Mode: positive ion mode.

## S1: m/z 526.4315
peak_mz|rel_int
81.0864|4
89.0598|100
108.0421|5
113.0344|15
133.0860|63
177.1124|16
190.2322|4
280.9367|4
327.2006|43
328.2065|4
C27H60NO8+; most likely C27H56O8 as [M+NH4]+. No structure assigned. Class: Organooxygen compounds. Retention time: 0.8 min.
Peaks:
327.2006 = C14H31O8+ loss of C13H29N
Possible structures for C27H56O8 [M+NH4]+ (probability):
CCCCCCCCCCCCCOCCOCCOCCOCCOCCOCCOCCO, p=19%
CCCCCCCCCCCC(C)OCCOCCOCCOCCOCCOCCOCCO (in silico), p=10%
something else, p=71%

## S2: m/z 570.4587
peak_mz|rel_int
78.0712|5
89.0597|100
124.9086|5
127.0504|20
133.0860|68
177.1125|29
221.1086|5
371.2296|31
C29H64NO9+; most likely C29H60O9 as [M+NH4]+. No structure assigned. Class: Organooxygen compounds. Retention time: 0.8 min.
Peaks:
89.0597 = C4H9O2+
133.0860 = C6H13O3+
177.1125 = C8H17O4+
Possible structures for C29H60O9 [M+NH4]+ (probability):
CCCCCCCCCCCC(C)OCCOCCOCCOCCOCCOCCOCCOCCO, p=26%
CCCCCCCCCCCCCOCCOCCOCCOCCOCCOCCOCCOCCO, p=14%
CCCCCCCCCCC(CC)OCCOCCOCCOCCOCCOCCOCCOCCO (in silico), p=4%
CCCCCCC(CCCCCC)OCCOCCOCCOCCOCCOCCOCCOCCO (in silico), p=3%
something else, p=53%

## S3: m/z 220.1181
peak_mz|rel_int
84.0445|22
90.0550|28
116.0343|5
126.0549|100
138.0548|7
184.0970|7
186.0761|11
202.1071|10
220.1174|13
C9H18NO5+; most likely C9H17NO5 as [M+H]+. No structure assigned. Class: Organooxygen compounds. Retention time: 1.1 min.
Peaks:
84.0445 = C4H6NO+ loss of C5H12O4
90.0550 = C3H8NO2+ loss of C6H10O3
116.0343 = C4H6NO3+ loss of C5H12O2
126.0549 = C6H8NO2+ loss of C3H10O3
138.0548 = C7H8NO2+ loss of C2H10O3
184.0970 = C9H14NO3+ loss of 2 H2O
186.0761 = C8H12NO4+ loss of CH6O
202.1071 = C9H16NO4+ loss of H2O
220.1174 = precursor
Possible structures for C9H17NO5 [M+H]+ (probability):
pantothenic acid, CC(C)(CO)C(O)C(=O)NCCC(=O)O, p=30%
N-(6-ethyl-2,4,5-trihydroxyoxan-3-yl)acetamide, CCC1OC(O)C(NC(C)=O)C(O)C1O, p=4%
something else, p=66%

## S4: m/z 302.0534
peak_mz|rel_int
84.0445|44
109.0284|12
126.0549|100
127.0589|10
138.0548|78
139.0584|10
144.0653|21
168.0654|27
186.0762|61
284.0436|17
C8H16NO9S+; most likely C8H15NO9S as [M+H]+. No structure assigned. Retention time: 1.1 min.
Peaks:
84.0445 = C4H6NO+
109.0284 = C6H5O2+ loss of C2H11NO7S
126.0549 = C6H8NO2+ loss of C2H8O7S
138.0548 = C7H8NO2+ loss of CH8O7S
144.0653 = C6H10NO3+ loss of C2H6O6S
284.0436 = C8H14NO8S+ loss of H2O
Possible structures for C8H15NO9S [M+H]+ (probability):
N-Acetylglucosamine 6-sulfate, CC(=O)NC1C(O)OC(COS(=O)(=O)O)C(O)C1O, p=42%
something else, p=58%

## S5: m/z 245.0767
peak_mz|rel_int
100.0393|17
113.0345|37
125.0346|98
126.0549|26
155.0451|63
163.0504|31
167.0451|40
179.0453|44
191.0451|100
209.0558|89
Putatively Pseudouridine (C9H12N2O6, [M+H]+): OCC1OC(c2cnc(O)nc2O)C(O)C1O Regioisomers cannot be ruled out by MS2. Class: Nucleosides, nucleotides, and analogues > Nucleoside and nucleotide analogues. Retention time: 1.1 min.
Peaks:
100.0393 = C4H6NO2+ loss of C5H7NO4
125.0346 = C5H5N2O2+ loss of C4H8O4
155.0451 = C6H7N2O3+ loss of C3H6O3
163.0504 = C8H7N2O2+ loss of CH6O4
167.0451 = C7H7N2O3+ loss of C2H6O3
179.0453 = C8H7N2O3+ loss of CH6O3
191.0451 = C9H7N2O3+ loss of 3 H2O
209.0558 = C9H9N2O4+ loss of 2 H2O

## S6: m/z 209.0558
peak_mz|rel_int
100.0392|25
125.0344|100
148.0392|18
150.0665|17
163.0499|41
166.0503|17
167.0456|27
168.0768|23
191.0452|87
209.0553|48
Composition C9H9N2O4+; not identified further. Retention time: 1.2 min.
Peaks:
100.0392 = C4H6NO2+ loss of C5H3NO2
125.0344 = C5H5N2O2+ loss of C4H4O2
148.0392 = C8H6NO2+ loss of CH3NO2
163.0499 = C8H7N2O2+ loss of CH2O2
166.0503 = C8H8NO3+ loss of HNCO
167.0456 = C7H7N2O3+ loss of C2H2O
191.0452 = C9H7N2O3+ loss of H2O
209.0553 = precursor

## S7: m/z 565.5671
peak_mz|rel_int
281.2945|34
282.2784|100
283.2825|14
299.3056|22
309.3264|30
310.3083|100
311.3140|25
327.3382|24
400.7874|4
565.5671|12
C36H73N2O2+; most likely C36H72N2O2 as [M+H]+. No structure assigned. Retention time: 1.2 min.
Peaks:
281.2945 = C18H37N2+
282.2784 = C18H36NO+
299.3056 = C18H39N2O+
309.3264 = C20H41N2+
327.3382 = C20H43N2O+
565.5671 = precursor
Possible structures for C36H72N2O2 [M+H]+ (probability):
N-[2-(hexadecanoylamino)ethyl]octadecanamide, CCCCCCCCCCCCCCCCCC(=O)NCCNC(=O)CCCCCCCCCCCCCCC, p=56%
something else, p=44%

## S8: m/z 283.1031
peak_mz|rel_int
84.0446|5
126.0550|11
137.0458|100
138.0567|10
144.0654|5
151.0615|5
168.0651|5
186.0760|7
C11H15N4O5+; most likely C11H14N4O5 as [M+H]+. No structure assigned. Retention time: 1.3 min.
Peaks:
84.0446 = C4H6NO+ loss of C7H9N3O4
126.0550 = C6H8NO2+ loss of C5H7N3O3
137.0458 = C5H5N4O+ loss of C6H10O4
144.0654 = C6H10NO3+ loss of C5H5N3O2
151.0615 = C6H7N4O+ loss of C5H8O4
168.0651 = C8H10NO3+ loss of C3H5N3O2
186.0760 = C8H12NO4+ loss of C3H3N3O

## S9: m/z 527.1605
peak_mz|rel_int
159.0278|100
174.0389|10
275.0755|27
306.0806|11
Composition C20H24N8NaO8+; not identified further. Retention time: 2.5 min.
Peaks:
159.0278 = C5H4N4NaO+
Possible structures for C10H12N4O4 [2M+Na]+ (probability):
Deoxyinosine, O=c1[nH]cnc2c1ncn2C1CC(O)C(CO)O1, p=30%
O=c1[nH]cnc2c1ncn2C1OC(CO)CC1O, p=3%
something else, p=67%

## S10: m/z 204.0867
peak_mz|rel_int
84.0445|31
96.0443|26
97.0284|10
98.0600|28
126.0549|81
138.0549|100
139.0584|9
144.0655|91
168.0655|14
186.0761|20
Composition C8H14NO5+; not identified further. Class: Organooxygen compounds. Retention time: 2.6 min.
Peaks:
84.0445 = C4H6NO+ loss of C4H8O4
96.0443 = C5H6NO+ loss of C3H8O4
97.0284 = C5H5O2+ loss of C3H9NO3
98.0600 = C5H8NO+ loss of C3H6O4
126.0549 = C6H8NO2+ loss of C2H6O3
138.0549 = C7H8NO2+ loss of CH6O3
144.0655 = C6H10NO3+ loss of C2H4O2
168.0655 = C8H10NO3+ loss of 2 H2O
186.0761 = C8H12NO4+ loss of H2O

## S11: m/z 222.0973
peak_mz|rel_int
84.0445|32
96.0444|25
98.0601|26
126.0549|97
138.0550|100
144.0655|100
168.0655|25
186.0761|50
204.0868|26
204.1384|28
Putatively N-acetylglucosamine (C8H15NO6, [M+H]+): C1(O)C(CO)OC(O)C(NC(C)=O)C1O The isomer N-Acetyl-D-Mannosamine (CC(O)=NC(C=O)C(O)C(O)C(O)CO) fits about as well. Compound class: Organic oxygen compounds / Organooxygen compounds. Retention time: 2.7 min.
Peaks:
84.0445 = C4H6NO+ loss of C4H10O5
96.0444 = C5H6NO+ loss of C3H10O5
98.0601 = C5H8NO+ loss of C3H8O5
126.0549 = C6H8NO2+ loss of C2H8O4
138.0550 = C7H8NO2+ loss of CH8O4
144.0655 = C6H10NO3+ loss of C2H6O3
168.0655 = C8H10NO3+ loss of 3 H2O
186.0761 = C8H12NO4+ loss of 2 H2O
204.0868 = C8H14NO5+ loss of H2O

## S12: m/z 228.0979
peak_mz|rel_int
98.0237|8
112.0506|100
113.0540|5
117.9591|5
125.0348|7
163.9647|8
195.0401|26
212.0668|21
C9H14N3O4+; most likely C9H13N3O4 as [M+H]+. No structure assigned. Retention time: 3.2 min.
Peaks:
98.0237 = C4H4NO2+ loss of C5H10N2O2
112.0506 = C4H6N3O+ loss of C5H8O3
125.0348 = C5H5N2O2+ loss of C4H9NO2
212.0668 = C8H10N3O4+ loss of CH4
Possible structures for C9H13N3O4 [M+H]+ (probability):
Deoxycytidine, N=c1ccn(C2CC(O)C(CO)O2)c(O)n1, p=49%
CC1OC(n2ccc(N)nc2=O)C(O)C1O, p=6%
Pentopyranine-C, N=c1ccn(C2OCC(O)CC2O)c(O)n1, p=4%
something else, p=41%

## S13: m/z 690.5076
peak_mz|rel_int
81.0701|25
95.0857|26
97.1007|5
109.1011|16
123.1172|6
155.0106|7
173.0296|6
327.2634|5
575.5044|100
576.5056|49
Composition C37H73NO8P+; not identified further. Class: Glycerophospholipids. Retention time: 3.3 min.
Peaks:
81.0701 = C6H9+
95.0857 = C7H11+
97.1007 = C7H13+
109.1011 = C8H13+
123.1172 = C9H15+
155.0106 = C3H8O5P+

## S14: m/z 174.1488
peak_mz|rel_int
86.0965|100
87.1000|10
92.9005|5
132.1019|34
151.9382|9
C9H20NO2+; most likely C9H19NO2 as [M+H]+. No structure assigned. Retention time: 3.4 min.
Peaks:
86.0965 = C5H12N+ loss of C4H8O2
132.1019 = C6H14NO2+ loss of C3H6

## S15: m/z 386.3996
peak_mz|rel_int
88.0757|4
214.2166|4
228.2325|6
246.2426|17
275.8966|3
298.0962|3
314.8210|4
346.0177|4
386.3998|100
Composition C24H52NO2+; not identified further. Retention time: 3.4 min.
Peaks:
88.0757 = C4H10NO+
214.2166 = C13H28NO+ loss of C11H24O
228.2325 = C14H30NO+ loss of C10H22O
246.2426 = C14H32NO2+ loss of C10H20
386.3998 = precursor
Possible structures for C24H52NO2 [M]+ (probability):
didecyl-bis(2-hydroxyethyl)azanium, CCCCCCCCCC[N+](CCO)(CCO)CCCCCCCCCC, p=30%
something else, p=70%

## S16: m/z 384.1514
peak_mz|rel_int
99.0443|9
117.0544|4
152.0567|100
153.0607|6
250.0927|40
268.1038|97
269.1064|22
C15H22N5O7+; most likely C15H21N5O7 as [M+H]+. No structure assigned. Class: Purine nucleosides. Retention time: 3.5 min.
Peaks:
99.0443 = C5H7O2+
117.0544 = C5H9O3+
152.0567 = C5H6N5O+
268.1038 = C10H14N5O4+ loss of C5H8O3

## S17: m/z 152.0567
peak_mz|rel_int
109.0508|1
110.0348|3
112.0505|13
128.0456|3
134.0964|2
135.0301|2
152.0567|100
Composition C5H6N5O+; not identified further. Retention time: 3.5 min.
Peaks:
109.0508 = C4H5N4+ loss of HNCO
110.0348 = C4H4N3O+ loss of CH2N2
112.0505 = C4H6N3O+ loss of CN2
135.0301 = C5H3N4O+ loss of NH3
152.0567 = precursor

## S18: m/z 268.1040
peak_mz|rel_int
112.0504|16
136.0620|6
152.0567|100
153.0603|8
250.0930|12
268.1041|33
Composition C10H14N5O4+; not identified further. Class: Purine nucleosides. Retention time: 3.6 min.
Peaks:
112.0504 = C4H6N3O+ loss of C6H8N2O3
136.0620 = C5H6N5+ loss of C5H8O4
152.0567 = C5H6N5O+ loss of C5H8O3
250.0930 = C10H12N5O3+ loss of H2O
268.1041 = precursor

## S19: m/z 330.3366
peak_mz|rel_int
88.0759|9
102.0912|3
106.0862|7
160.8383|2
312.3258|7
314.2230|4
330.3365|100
Composition C20H44NO2+; not identified further. Class: Fatty Acyls. Retention time: 3.6 min.
Peaks:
312.3258 = C20H42NO+ loss of H2O
330.3365 = precursor

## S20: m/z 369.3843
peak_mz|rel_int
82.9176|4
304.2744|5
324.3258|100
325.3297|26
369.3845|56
C23H49N2O+; most likely C23H48N2O as [M+H]+. No structure assigned. Retention time: 3.6 min.
Peaks:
324.3258 = C21H42NO+ loss of C2H7N
369.3845 = precursor
Possible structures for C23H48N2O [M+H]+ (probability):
Stearamidopropyl dimethylamine, CCCCCCCCCCCCCCCCCC(=O)NCCCN(C)C, p=46%
N-[3-(dimethylamino)propyl]-16-methylheptadecanamide, CC(C)CCCCCCCCCCCCCCC(=O)NCCCN(C)C, p=14%
N-[1-(dimethylamino)propan-2-yl]octadecanamide, CCCCCCCCCCCCCCCCCC(=O)NC(C)CN(C)C, p=4%
something else, p=36%

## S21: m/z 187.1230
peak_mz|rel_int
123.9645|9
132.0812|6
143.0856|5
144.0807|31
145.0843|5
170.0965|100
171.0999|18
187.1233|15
C12H15N2+; most likely C12H14N2 as [M+H]+. No structure assigned. Retention time: 3.7 min.
Peaks:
132.0812 = C9H10N+ loss of C3H5N
143.0856 = C11H11+ loss of CH4N2
144.0807 = C10H10N+ loss of C2H5N
170.0965 = C12H12N+ loss of NH3
187.1233 = precursor

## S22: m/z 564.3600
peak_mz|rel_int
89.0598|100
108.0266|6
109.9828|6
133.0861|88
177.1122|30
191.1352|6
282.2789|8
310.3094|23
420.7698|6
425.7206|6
Composition C24H54NO13+; not identified further. Class: Organooxygen compounds. Retention time: 3.8 min.
Peaks:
89.0598 = C4H9O2+
133.0861 = C6H13O3+
177.1122 = C8H17O4+
282.2789 = C18H36NO+
310.3094 = C20H40NO+

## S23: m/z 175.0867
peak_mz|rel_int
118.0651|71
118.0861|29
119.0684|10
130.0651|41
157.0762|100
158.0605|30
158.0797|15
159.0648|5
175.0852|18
C10H11N2O+; most likely C10H10N2O as [M+H]+. No structure assigned. Retention time: 3.8 min.
Peaks:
118.0651 = C8H8N+ loss of C2H3NO
130.0651 = C9H8N+ loss of CH3NO
157.0762 = C10H9N2+ loss of H2O
158.0605 = C10H8NO+ loss of NH3
175.0852 = precursor
Possible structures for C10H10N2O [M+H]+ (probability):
2-amino-1-(1H-indol-3-yl)ethanone, NCC(=O)c1c[nH]c2ccccc12, p=33%
something else, p=67%

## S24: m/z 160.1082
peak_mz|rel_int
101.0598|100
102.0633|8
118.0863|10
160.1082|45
C6H14N3O2+; most likely C6H13N3O2 as [M+H]+. No structure assigned. Class: Carboxylic acids and derivatives. Retention time: 3.8 min.
Peaks:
101.0598 = C5H9O2+ loss of CH5N3
118.0863 = C5H12NO2+ loss of CH2N2
160.1082 = precursor
Possible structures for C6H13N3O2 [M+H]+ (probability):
Guanidinobutyric acid methyl ester, COC(=O)CCCNC(=N)N, p=36%
delta-guanidinovaleric acid, N=C(N)NCCCCC(=O)O, p=7%
something else, p=57%

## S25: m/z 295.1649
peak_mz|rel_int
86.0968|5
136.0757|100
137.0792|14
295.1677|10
[M+H]+ of C15H22N2O4: H-Tyr-Leu-OH, CC(C)CC(NC(=O)C(N)Cc1ccc(O)cc1)C(=O)O, or an isomer much like it. Class: Carboxylic acids and derivatives. Retention time: 3.9 min.
Peaks:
86.0968 = C5H12N+
136.0757 = C8H10NO+ loss of C7H13NO3
295.1677 = precursor
Possible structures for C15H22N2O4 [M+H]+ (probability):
H-Tyr-Leu-OH, CC(C)CC(NC(=O)C(N)Cc1ccc(O)cc1)C(=O)O, p=40%
H-Tyr-Ile-OH, CCC(C)C(NC(=O)C(N)Cc1ccc(O)cc1)C(=O)O, p=9%
something else, p=51%

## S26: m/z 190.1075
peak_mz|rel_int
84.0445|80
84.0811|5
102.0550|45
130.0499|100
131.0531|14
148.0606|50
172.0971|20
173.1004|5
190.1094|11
Composition C8H16NO4+; not identified further. Retention time: 4.0 min.
Peaks:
84.0445 = C4H6NO+ loss of C4H10O3
84.0811 = C5H10N+ loss of C3H6O4
102.0550 = C4H8NO2+ loss of C4H8O2
130.0499 = C5H8NO3+ loss of C3H8O
148.0606 = C5H10NO4+ loss of C3H6
172.0971 = C8H14NO3+ loss of H2O
190.1094 = precursor

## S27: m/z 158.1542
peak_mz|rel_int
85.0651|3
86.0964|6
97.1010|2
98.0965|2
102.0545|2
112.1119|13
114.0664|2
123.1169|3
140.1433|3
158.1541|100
C9H20NO+; most likely C9H19NO as [M+H]+. No structure assigned. Retention time: 4.1 min.
Peaks:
85.0651 = C5H9O+ loss of C4H11N
86.0964 = C5H12N+ loss of C4H8O
97.1010 = C7H13+ loss of C2H7NO
98.0965 = C6H12N+ loss of C3H8O
112.1119 = C7H14N+ loss of C2H6O
123.1169 = C9H15+ loss of H2O + NH3
140.1433 = C9H18N+ loss of H2O
158.1541 = precursor
Possible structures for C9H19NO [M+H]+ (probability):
2,2,6,6-Tetramethyl-4-piperidinol, CC1(C)CC(O)CC(C)(C)N1, p=17%
something else, p=83%

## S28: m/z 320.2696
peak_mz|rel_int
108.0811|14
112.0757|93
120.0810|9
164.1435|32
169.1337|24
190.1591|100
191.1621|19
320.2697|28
C19H34N3O+ fits the precursor and fragments; [M+H]+ of C19H33N3O. Structure not assigned. Retention time: 4.1 min.
Peaks:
108.0811 = C7H10N+
112.0757 = C6H10NO+
120.0810 = C8H10N+
164.1435 = C11H18N+ loss of C8H16N2O
169.1337 = C9H17N2O+ loss of C10H17N
190.1591 = C13H20N+ loss of C6H14N2O
320.2697 = precursor

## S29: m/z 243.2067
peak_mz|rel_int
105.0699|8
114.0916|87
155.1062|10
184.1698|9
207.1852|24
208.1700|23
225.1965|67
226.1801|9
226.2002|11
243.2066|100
C13H27N2O2+; most likely C13H26N2O2 as [M+H]+. No structure assigned. Retention time: 4.1 min.
Peaks:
105.0699 = C8H9+ loss of C5H18N2O2
114.0916 = C6H12NO+ loss of C7H15NO
155.1062 = C9H15O2+ loss of C4H12N2
184.1698 = C11H22NO+ loss of C2H5NO
207.1852 = C13H23N2+ loss of 2 H2O
208.1700 = C13H22NO+ loss of H2O + NH3
225.1965 = C13H25N2O+ loss of H2O
226.1801 = C13H24NO2+ loss of NH3
243.2066 = precursor
Possible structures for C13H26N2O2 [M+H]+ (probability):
6-amino-N-(6-oxoheptyl)hexanamide, CC(=O)CCCCCNC(=O)CCCCCN, p=10%
CCCCCCC(=O)NCCCCNC(C)=O (in silico), p=4%
something else, p=86%

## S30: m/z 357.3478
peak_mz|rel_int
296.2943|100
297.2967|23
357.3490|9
Composition C21H45N2O2+; not identified further. Retention time: 4.1 min.
Peaks:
296.2943 = C19H38NO+ loss of C2H7NO
357.3490 = precursor
Possible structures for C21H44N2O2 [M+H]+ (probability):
3-(hexadecanoylamino)-N,N-dimethylpropan-1-amine oxide, CCCCCCCCCCCCCCCC(=O)NCCC[N+](C)(C)[O-], p=30%
N-[3-(2-hydroxyethylamino)propyl]hexadecanamide, CCCCCCCCCCCCCCCC(=O)NCCCNCCO, p=20%
N-[2-(2-hydroxyethylamino)ethyl]heptadecanamide, CCCCCCCCCCCCCCCCC(=O)NCCNCCO, p=19%
something else, p=31%

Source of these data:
Sample origin: Homo sapiens
MS platform: Q Exactive
Preparation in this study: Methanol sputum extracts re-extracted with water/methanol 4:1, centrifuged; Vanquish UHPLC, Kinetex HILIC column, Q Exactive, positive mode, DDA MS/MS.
Material: sputum
Clinical group: cystic fibrosis
Treatment: tobramycin
Aspergillus reads: absent
Method: HILIC positive DDA Q Exactive
Extract: methanol, then water/methanol 4:1
Dataset: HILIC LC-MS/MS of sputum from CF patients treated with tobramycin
